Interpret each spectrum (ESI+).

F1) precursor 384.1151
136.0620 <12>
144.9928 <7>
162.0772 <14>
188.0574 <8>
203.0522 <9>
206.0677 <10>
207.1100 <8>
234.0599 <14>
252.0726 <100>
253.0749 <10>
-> C14H17N5O8, [M+H]+: S-N6-succinyladenosine or an isomer (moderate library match). O=C(O)CC(Nc1ncnc2c1ncn2C1OC(CO)C(O)C1O)C(=O)O. Eluted at 42 s.
Fragment ions: 136.0620: C5H6N5+ | 188.0574: C8H6N5O+ | 234.0599: C8H12NO7+ | 252.0726: C9H10N5O4+

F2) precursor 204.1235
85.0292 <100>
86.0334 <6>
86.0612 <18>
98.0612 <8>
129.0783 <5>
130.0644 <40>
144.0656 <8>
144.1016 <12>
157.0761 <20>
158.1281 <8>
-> Ion formula C9H18NO4+; adduct and structure open. (p = 1.00). Eluted at 24 s.
Fragment ions: 85.0292: C4H5O2+ | 86.0612: C4H8NO+ | 98.0612: C5H8NO+ | 144.0656: C6H10NO3+ (loss of C3H8O) | 144.1016: C7H14NO2+ (loss of C2H4O2)

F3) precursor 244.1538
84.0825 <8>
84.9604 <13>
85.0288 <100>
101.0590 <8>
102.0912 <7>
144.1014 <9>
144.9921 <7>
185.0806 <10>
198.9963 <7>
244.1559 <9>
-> [M+H]+ of CAR 5:1, C12H21NO4 (rule-based lipid annotation). The chain is known only by its carbons and double bonds. Eluted at 73 s.
Fragment ions: 85.0288: C4H5O2+ | 101.0590: C5H9O2+ | 102.0912: C5H12NO+ | 144.1014: C7H14NO2+ | 185.0806: C9H13O4+ (loss of C3H9N) | 244.1559: C12H22NO4+ precursor

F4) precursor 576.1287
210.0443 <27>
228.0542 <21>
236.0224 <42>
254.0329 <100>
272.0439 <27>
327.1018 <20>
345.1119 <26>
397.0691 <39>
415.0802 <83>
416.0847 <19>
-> Unknown. Eluted at 91 s.

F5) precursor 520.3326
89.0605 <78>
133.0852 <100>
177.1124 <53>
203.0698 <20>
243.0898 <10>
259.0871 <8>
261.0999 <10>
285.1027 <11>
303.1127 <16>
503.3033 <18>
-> undecaethylene glycol, OCCOCCOCCOCCOCCOCCOCCOCCOCCOCCOCCO; C22H46O12, [M+NH4]+. No standard was run. (p = 0.90). Eluted at 193 s.
Candidates for C22H46O12 [M+NH4]+, with the chance of each: undecaethylene glycol, OCCOCCOCCOCCOCCOCCOCCOCCOCCOCCOCCO (0.90) | other (0.10)
Fragment ions: 89.0605: C4H9O2+ (*CCOCCO) | 133.0852: C6H13O3+ (*CCOCCOCCO) | 177.1124: C8H17O4+ (*CCOCCOCCOCCO) | 203.0698: C12H11O3+ | 503.3033: C22H47O12+ (loss of NH3)

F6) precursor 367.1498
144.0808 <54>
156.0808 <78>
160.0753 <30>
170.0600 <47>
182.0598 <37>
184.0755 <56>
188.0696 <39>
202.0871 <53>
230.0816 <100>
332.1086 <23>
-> Level 3: C17H22N2O7 | [M+H]+ | 1-beta-D-Glucopyranosyl-L-tryptophan or isomer | NC(Cc1cn(C2OC(CO)C(O)C(O)C2O)c2ccccc12)C(=O)O. Eluted at 31 s.
Fragment ions: 144.0808: C10H10N+ | 156.0808: C11H10N+ | 160.0753: C10H10NO+ | 170.0600: C11H8NO+ | 182.0598: C12H8NO+ | 184.0755: C12H10NO+ | 188.0696: C11H10NO2+ | 202.0871: C12H12NO2+ | 230.0816: C13H12NO3+

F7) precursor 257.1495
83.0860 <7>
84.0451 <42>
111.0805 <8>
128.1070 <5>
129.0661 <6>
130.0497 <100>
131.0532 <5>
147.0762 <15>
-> Ion C12H21N2O4+, likely [M+H]+ of C12H20N2O4; structure open. (p = 0.73). Eluted at 177 s.
Candidates for C12H20N2O4 [M+H]+, with the chance of each: N(2)-[(2E)-3-methylhex-2-enoyl]-glutamine, CCCC(C)=CC(=O)NC(CCC(N)=O)C(=O)O (0.17) | 5-amino-2-(hept-2-enoylamino)-5-oxopentanoic acid, CCCCC=CC(=O)NC(CCC(N)=O)C(=O)O (in silico) (0.06) | other (0.77)
Fragment ions: 83.0860: C6H11+ | 84.0451: C4H6NO+ | 111.0805: C7H11O+ | 128.1070: C7H14NO+ | 129.0661: C5H9N2O2+ | 130.0497: C5H8NO3+ | 147.0762: C5H11N2O3+

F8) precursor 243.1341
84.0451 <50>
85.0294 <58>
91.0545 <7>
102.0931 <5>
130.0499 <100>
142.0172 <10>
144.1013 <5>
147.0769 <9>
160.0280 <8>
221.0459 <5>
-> Ion C11H19N2O4+, likely [M+H]+ of C11H18N2O4; structure open. Class: Carboxylic acids and derivatives. (p = 0.94). Eluted at 120 s.
Candidates for C11H18N2O4 [M+H]+, with the chance of each: 5-amino-2-(hex-2-enoylamino)-5-oxopentanoic acid, CCCC=CC(=O)NC(CCC(N)=O)C(=O)O (in silico) (0.19) | other (0.81)
Fragment ions: 84.0451: C4H6NO+ | 85.0294: C4H5O2+ | 91.0545: C7H7+ | 130.0499: C5H8NO3+ | 144.1013: C7H14NO2+ (loss of C4H5NO2) | 147.0769: C5H11N2O3+ (loss of C6H8O)

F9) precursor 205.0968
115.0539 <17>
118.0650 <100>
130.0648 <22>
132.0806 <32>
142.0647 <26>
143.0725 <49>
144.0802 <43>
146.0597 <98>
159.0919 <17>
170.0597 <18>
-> Putatively Tryptophan (C11H12N2O2, [M+H]+): NC(Cc1c[nH]c2ccccc12)C(=O)O. Eluted at 58 s.
Fragment ions: 115.0539: C9H7+ (loss of C2H6N2O2) | 118.0650: C8H8N+ (*c1c[nH]c2ccccc12) | 130.0648: C9H8N+ indolylmethyl (quinolinium) | 132.0806: C9H10N+ (*Cc1c[nH]c2ccccc12) | 142.0647: C10H8N+ (loss of CH5NO2) | 144.0802: C10H10N+ (loss of CH3NO2) | 146.0597: C9H8NO+ (loss of C2H5NO) | 159.0919: C10H11N2+ tryptophan immonium | 170.0597: C11H8NO+ (loss of H2O + NH3)

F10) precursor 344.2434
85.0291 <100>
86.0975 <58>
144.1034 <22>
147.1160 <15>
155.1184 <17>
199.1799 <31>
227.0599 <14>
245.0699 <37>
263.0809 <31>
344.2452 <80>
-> [M+H]+ of CAR 11:1;O, C18H33NO5 (rule-based lipid annotation). The places of the oxygens and of any double bond are not determined. Eluted at 209 s.
Fragment ions: 85.0291: C4H5O2+ | 86.0975: C5H12N+ | 147.1160: C11H15+ | 344.2452: C18H34NO5+ precursor

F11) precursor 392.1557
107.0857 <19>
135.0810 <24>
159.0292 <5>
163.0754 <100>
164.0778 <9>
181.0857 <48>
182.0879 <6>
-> Ion C16H26NO10+, likely [M+NH4]+ of C16H22O10; structure open. (p = 0.98). Eluted at 191 s.
Candidates for C16H22O10 [M+NH4]+, with the chance of each: CC(=CC1C(C(=O)OC2OC(C(=O)O)C(O)C(O)C2O)C1(C)C)C(=O)O (0.13) | other (0.87)
Fragment ions: 107.0857: C8H11+ | 135.0810: C9H11O+ | 159.0292: C6H7O5+ | 163.0754: C10H11O2+ | 181.0857: C10H13O3+

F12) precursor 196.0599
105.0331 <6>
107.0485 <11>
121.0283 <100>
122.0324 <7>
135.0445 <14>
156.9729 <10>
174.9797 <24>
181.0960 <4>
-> Ion formula C9H10NO4+; adduct and structure open. (p = 1.00). Eluted at 157 s.
Fragment ions: 105.0331: C7H5O+ (loss of C2H5NO3) | 107.0485: C7H7O+ (loss of C2H3NO3) | 121.0283: C7H5O2+ (loss of C2H5NO2) | 135.0445: C8H7O2+ (loss of CH3NO2)

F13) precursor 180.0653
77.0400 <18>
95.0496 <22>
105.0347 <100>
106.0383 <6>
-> Ion formula C9H10NO3+; adduct and structure open. (p = 1.00). Eluted at 96 s.
Fragment ions: 95.0496: C6H7O+ (loss of C3H3NO2) | 105.0347: C7H5O+ (loss of C2H5NO2)

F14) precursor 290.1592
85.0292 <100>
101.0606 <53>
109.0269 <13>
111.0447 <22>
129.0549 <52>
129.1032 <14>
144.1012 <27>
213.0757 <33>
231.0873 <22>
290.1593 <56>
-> Fragments are those of a acylcarnitine. Mass fits CAR 6:1;O2, C13H23NO6, as [M+H]+. The places of the oxygens and of any double bond are not determined. Eluted at 28 s.
Fragment ions: 85.0292: C4H5O2+ | 101.0606: C5H9O2+ | 111.0447: C6H7O2+ | 129.0549: C6H9O3+ | 144.1012: C7H14NO2+ | 213.0757: C10H13O5+ (loss of C3H11NO) | 231.0873: C10H15O6+ (loss of C3H9N) | 290.1593: C13H24NO6+ precursor

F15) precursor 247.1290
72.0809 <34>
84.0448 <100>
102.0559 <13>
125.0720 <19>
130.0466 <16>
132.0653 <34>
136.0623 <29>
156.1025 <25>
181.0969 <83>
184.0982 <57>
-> Ion C10H19N2O5+, likely [M+H]+ of C10H18N2O5; structure open. (p = 0.98). Eluted at 29 s.
Candidates for C10H18N2O5 [M+H]+, with the chance of each: gamma-glutamylvaline, CC(C)C(NC(=O)CCC(N)C(=O)O)C(=O)O (0.23) | 2-amino-5-[[(1S)-1-carboxybutyl]amino]-5-oxopentanoic acid, CCCC(NC(=O)CCC(N)C(=O)O)C(=O)O (0.04) | other (0.73)
Fragment ions: 72.0809: C4H10N+ | 84.0448: C4H6NO+ | 102.0559: C4H8NO2+ | 125.0720: C6H9N2O+ | 132.0653: C5H10NO3+ | 156.1025: C8H14NO2+ (loss of C2H5NO3) | 181.0969: C9H13N2O2+ (loss of CH6O3) | 184.0982: C9H14NO3+ (loss of CH5NO2)

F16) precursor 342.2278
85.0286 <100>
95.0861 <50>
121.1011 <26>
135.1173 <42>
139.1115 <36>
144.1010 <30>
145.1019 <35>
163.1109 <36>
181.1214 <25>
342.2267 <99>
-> Level 3: CAR 11:2;O | C18H31NO5 | [M+H]+. Eluted at 205 s.
Fragment ions: 85.0286: C4H5O2+ | 95.0861: C7H11+ | 121.1011: C9H13+ | 135.1173: C10H15+ | 139.1115: C9H15O+ | 144.1010: C7H14NO2+ | 145.1019: C11H13+ | 163.1109: C11H15O+ | 181.1214: C11H17O2+ | 342.2267: C18H32NO5+ precursor

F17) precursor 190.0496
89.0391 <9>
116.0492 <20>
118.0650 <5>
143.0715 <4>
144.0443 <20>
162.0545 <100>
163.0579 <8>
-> [M+H]+ of C10H7NO3. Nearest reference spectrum Kynurenic acid, O=C(O)c1cc(=O)c2ccccc2[nH]1; the fit is partial, so an isomer is as likely. The spectrum does not separate it from 1-oxo-1,2-dihydroisoquinoline-3-carboxylic acid (O=C(O)c1cc2ccccc2c(=O)[nH]1). Eluted at 68 s.
Fragment ions: 89.0391: C7H5+ | 116.0492: C8H6N+ (loss of C2H2O3) | 144.0443: C9H6NO+ (loss of CH2O2) | 162.0545: C9H8NO2+ (loss of CO)

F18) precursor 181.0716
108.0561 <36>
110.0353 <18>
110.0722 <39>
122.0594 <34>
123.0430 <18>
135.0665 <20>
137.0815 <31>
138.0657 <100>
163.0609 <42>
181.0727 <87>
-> C7H8N4O2, seen as [M+H]+. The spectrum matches Theobromine, c1(=O)[nH]c(=O)n(C)c2ncn(C)c12 (MSI level 2). Regioisomers cannot be ruled out by MS2. Eluted at 33 s.
Fragment ions: 108.0561: C5H6N3+ (loss of C2H3NO2) | 110.0722: C5H8N3+ (loss of C2HNO2) | 135.0665: C6H7N4+ (loss of CH2O2) | 137.0815: C6H9N4+ (loss of CO2) | 138.0657: C6H8N3O+ (loss of HNCO) | 163.0609: C7H7N4O+ (loss of H2O) | 181.0727: C7H9N4O2+ precursor

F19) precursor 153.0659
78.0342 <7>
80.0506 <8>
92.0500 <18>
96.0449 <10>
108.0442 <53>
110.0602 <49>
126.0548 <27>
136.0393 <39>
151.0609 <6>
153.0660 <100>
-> Level 3: C7H8N2O2 | [M+H]+ | N1-Methyl-2-pyridone-5-carboxamide or isomer | c1(C(=N)O)ccc(=O)n(C)c1. Eluted at 25 s.
Fragment ions: 78.0342: C5H4N+ (loss of C2H5NO2) | 80.0506: C5H6N+ (loss of C2H3NO2) | 92.0500: C6H6N+ (loss of CH3NO2) | 108.0442: C6H6NO+ (loss of CH3NO) | 110.0602: C6H8NO+ (loss of HNCO) | 136.0393: C7H6NO2+ (loss of NH3)

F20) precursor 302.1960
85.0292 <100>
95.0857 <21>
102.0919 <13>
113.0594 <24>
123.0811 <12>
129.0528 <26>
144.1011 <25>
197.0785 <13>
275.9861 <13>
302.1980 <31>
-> CAR 8:1;O, C15H27NO5, [M+H]+; acylcarnitine by its class-specific fragments. The places of the oxygens and of any double bond are not determined. Eluted at 41 s.
Fragment ions: 85.0292: C4H5O2+ | 95.0857: C7H11+ | 102.0919: C5H12NO+ | 113.0594: C6H9O2+ | 123.0811: C8H11O+ | 144.1011: C7H14NO2+ | 302.1980: C15H28NO5+ precursor

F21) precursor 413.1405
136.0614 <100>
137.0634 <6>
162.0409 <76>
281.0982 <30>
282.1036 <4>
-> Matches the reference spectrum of N6-Threonylcarbamoyladenosine. Formula C15H20N6O8, ion [M+H]+, structure CC(O)C(NC(=O)Nc1ncnc2c1ncn2C1OC(CO)C(O)C1O)C(=O)O. Eluted at 132 s.

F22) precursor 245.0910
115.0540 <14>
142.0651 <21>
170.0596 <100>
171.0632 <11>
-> Ion C13H13N2O3+, likely [M+H]+ of C13H12N2O3; structure open. Class: Carboxylic acids and derivatives. (p = 1.00). Eluted at 205 s.
Candidates for C13H12N2O3 [M+H]+, with the chance of each: Indolyl-3-acryloylglycine, O=C(O)CNC(=O)C=Cc1c[nH]c2ccccc12 (0.30) | 2-[3-(1H-indol-2-yl)prop-2-enoylamino]acetic acid, O=C(O)CNC(=O)C=Cc1cc2ccccc2[nH]1 (0.18) | other (0.52)
Fragment ions: 115.0540: C9H7+ | 142.0651: C10H8N+ | 170.0596: C11H8NO+ (loss of C2H5NO2)

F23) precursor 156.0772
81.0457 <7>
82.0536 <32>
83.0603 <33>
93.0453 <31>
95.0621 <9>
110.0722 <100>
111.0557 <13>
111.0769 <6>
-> Level 2: histidine | C6H9N3O2 | [M+H]+ | NC(Cc1cnc[nH]1)C(=O)O. Eluted at 15 s.
Fragment ions: 81.0457: C4H5N2+ (*Cc1cnc[nH]1) | 83.0603: C4H7N2+ (*Cc1cnc[nH]1) | 93.0453: C5H5N2+ (loss of CH5NO2) | 110.0722: C5H8N3+ histidine immonium | 111.0557: C5H7N2O+ (loss of CH3NO)

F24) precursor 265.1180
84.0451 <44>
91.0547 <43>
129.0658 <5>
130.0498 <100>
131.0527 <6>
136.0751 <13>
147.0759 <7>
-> Level 2: Phenylacetylglutamine | C13H16N2O4 | [M+H]+ | N=C(O)CCC(N=C(O)Cc1ccccc1)C(=O)O. Eluted at 97 s.
Fragment ions: 84.0451: C4H6NO+ | 91.0547: C7H7+ benzyl/tropylium | 129.0658: C5H9N2O2+ | 130.0498: C5H8NO3+ (*C(CCC(=N)O)C(=O)O) | 136.0751: C8H10NO+ (*N=C(O)Cc1ccccc1) | 147.0759: C5H11N2O3+

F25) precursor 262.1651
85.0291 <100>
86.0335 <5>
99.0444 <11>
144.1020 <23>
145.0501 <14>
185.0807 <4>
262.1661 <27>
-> Level 3: CAR 5:0;O | C12H23NO5 | [M+H]+. Eluted at 26 s.
Fragment ions: 85.0291: C4H5O2+ | 99.0444: C5H7O2+ | 144.1020: C7H14NO2+ | 145.0501: C6H9O4+ | 185.0807: C9H13O4+ (loss of C3H11NO) | 262.1661: C12H24NO5+ precursor

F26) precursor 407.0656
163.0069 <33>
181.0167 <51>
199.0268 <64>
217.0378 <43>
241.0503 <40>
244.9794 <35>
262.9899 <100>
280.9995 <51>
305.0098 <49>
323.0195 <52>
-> No confident match or formula. Eluted at 134 s.

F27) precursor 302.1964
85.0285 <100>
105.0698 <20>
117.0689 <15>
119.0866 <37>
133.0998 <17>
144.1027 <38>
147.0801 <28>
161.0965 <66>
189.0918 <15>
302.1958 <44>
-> Lipid: CAR 8:1;O (C15H27NO5, [M+H]+). Only the carbons, unsaturation and extra oxygens of the chain are known. Eluted at 199 s.
Fragment ions: 85.0285: C4H5O2+ | 105.0698: C8H9+ | 117.0689: C9H9+ | 119.0866: C9H11+ | 144.1027: C7H14NO2+ | 147.0801: C10H11O+ | 161.0965: C11H13O+ | 189.0918: C12H13O2+ | 302.1958: C15H28NO5+ precursor

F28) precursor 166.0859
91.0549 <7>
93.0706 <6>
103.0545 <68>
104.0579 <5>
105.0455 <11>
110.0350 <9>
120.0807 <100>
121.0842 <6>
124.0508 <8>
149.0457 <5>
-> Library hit: Phenylalanine; C9H11NO2; [M+H]+; NC(Cc1ccccc1)C(=O)O. Eluted at 28 s.
Fragment ions: 91.0549: C7H7+ benzyl/tropylium | 93.0706: C7H9+ (*Cc1ccccc1) | 103.0545: C8H7+ (loss of CH5NO2) | 120.0807: C8H10N+ phenylalanine immonium

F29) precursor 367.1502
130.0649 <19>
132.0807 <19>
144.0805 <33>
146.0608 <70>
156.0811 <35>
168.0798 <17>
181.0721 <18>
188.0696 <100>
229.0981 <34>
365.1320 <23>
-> Tentative: 1-beta-D-Glucopyranosyl-L-tryptophan (C17H22N2O7, [M+H]+), NC(Cc1cn(C2OC(CO)C(O)C(O)C2O)c2ccccc12)C(=O)O, or a close isomer. Eluted at 53 s.
Fragment ions: 130.0649: C9H8N+ | 132.0807: C9H10N+ | 144.0805: C10H10N+ | 146.0608: C9H8NO+ | 156.0811: C11H10N+ | 168.0798: C12H10N+ | 188.0696: C11H10NO2+ | 229.0981: C13H13N2O2+

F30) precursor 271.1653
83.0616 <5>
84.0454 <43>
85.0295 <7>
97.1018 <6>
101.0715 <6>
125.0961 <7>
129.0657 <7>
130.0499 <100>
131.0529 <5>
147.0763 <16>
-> Ion C13H23N2O4+, likely [M+H]+ of C13H22N2O4; structure open. (p = 0.94). Eluted at 209 s.
Fragment ions: 83.0616: C4H7N2+ | 84.0454: C4H6NO+ | 85.0295: C4H5O2+ | 97.1018: C7H13+ | 101.0715: C4H9N2O+ | 125.0961: C8H13O+ | 129.0657: C5H9N2O2+ | 130.0499: C5H8NO3+ | 147.0763: C5H11N2O3+

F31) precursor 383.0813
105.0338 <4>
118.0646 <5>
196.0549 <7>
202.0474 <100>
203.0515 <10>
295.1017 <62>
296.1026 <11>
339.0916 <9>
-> No confident match or formula. Eluted at 92 s.

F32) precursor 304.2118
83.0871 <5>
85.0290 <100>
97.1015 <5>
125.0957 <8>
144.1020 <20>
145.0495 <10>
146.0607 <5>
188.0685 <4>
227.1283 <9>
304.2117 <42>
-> Fragments are those of a acylcarnitine. Mass fits CAR 8:0;O, C15H29NO5, as [M+H]+. Eluted at 192 s.
Fragment ions: 85.0290: C4H5O2+ | 97.1015: C7H13+ | 125.0957: C8H13O+ | 144.1020: C7H14NO2+ | 145.0495: C6H9O4+ | 146.0607: C9H8NO+ | 227.1283: C12H19O4+ (loss of C3H11NO) | 304.2117: C15H30NO5+ precursor

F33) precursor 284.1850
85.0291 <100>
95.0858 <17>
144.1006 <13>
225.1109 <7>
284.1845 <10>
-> acylcarnitine; CAR 8:2; C15H25NO4; [M+H]+. Eluted at 194 s.
Fragment ions: 85.0291: C4H5O2+ | 95.0858: C7H11+ | 225.1109: C12H17O4+ (loss of C3H9N) | 284.1845: C15H26NO4+ precursor

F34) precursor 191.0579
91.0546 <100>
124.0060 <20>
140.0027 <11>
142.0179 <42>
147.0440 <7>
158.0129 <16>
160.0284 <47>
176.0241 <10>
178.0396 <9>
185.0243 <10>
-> No confident match or formula. Eluted at 109 s.

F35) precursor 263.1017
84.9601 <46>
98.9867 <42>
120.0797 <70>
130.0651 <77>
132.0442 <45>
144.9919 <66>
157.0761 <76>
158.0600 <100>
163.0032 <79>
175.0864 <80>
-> Ion C13H15N2O4+, likely [M+H]+ of C13H14N2O4; structure open. (p = 0.98). Eluted at 140 s.
Candidates for C13H14N2O4 [M+H]+, with the chance of each: 2-acetamido-3-(2-oxo-1,3-dihydroindol-3-yl)propanoic acid, CC(=O)NC(CC1C(=O)Nc2ccccc21)C(=O)O (0.30) | CC(=O)N1C(C(=O)O)CC2(O)c3ccccc3NC12 (0.15) | other (0.55)
Fragment ions: 120.0797: C8H10N+ | 130.0651: C9H8N+ | 132.0442: C8H6NO+ | 157.0761: C10H9N2+ | 158.0600: C10H8NO+ | 175.0864: C10H11N2O+ (loss of C3H4O3)

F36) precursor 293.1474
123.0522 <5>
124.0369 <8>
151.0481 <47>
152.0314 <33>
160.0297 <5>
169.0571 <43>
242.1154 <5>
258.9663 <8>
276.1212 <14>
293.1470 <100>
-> Ion C13H22N2NaO4+, likely [M+Na]+ of C13H22N2O4; structure open. Class: Carboxylic acids and derivatives. (p = 0.96). Eluted at 209 s.
Fragment ions: 123.0522: C4H8N2NaO+ | 124.0369: C4H7NNaO2+ | 151.0481: C5H8N2NaO2+ | 152.0314: C5H7NNaO3+ | 276.1212: C13H19NNaO4+ (loss of NH3) | 293.1470: C13H22N2NaO4+ precursor

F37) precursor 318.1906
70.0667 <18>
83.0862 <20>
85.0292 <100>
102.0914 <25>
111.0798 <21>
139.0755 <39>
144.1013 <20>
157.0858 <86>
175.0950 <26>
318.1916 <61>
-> CAR 8:1;O2, C15H27NO6, [M+H]+; acylcarnitine by its class-specific fragments. Only the carbons, unsaturation and extra oxygens of the chain are known. Eluted at 148 s.
Fragment ions: 83.0862: C6H11+ | 85.0292: C4H5O2+ | 102.0914: C5H12NO+ | 111.0798: C7H11O+ | 139.0755: C8H11O2+ | 144.1013: C7H14NO2+ | 157.0858: C8H13O3+ | 318.1916: C15H28NO6+ precursor

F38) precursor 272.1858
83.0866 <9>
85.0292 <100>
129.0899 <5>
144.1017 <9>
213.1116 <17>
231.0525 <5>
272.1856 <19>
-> [M+H]+ of CAR 7:1, C14H25NO4 (rule-based lipid annotation). The chain is known only by its carbons and double bonds. Eluted at 181 s.
Fragment ions: 83.0866: C6H11+ | 85.0292: C4H5O2+ | 129.0899: C7H13O2+ | 144.1017: C7H14NO2+ | 213.1116: C11H17O4+ (loss of C3H9N) | 272.1856: C14H26NO4+ precursor

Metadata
Source: Homo sapiens
Instrument: impact
This injection: material: Urine; clinical group: non-type 1 diabetes; method: C18 RP-UHPLC, positive mode, Bruker Maxis Impact
Data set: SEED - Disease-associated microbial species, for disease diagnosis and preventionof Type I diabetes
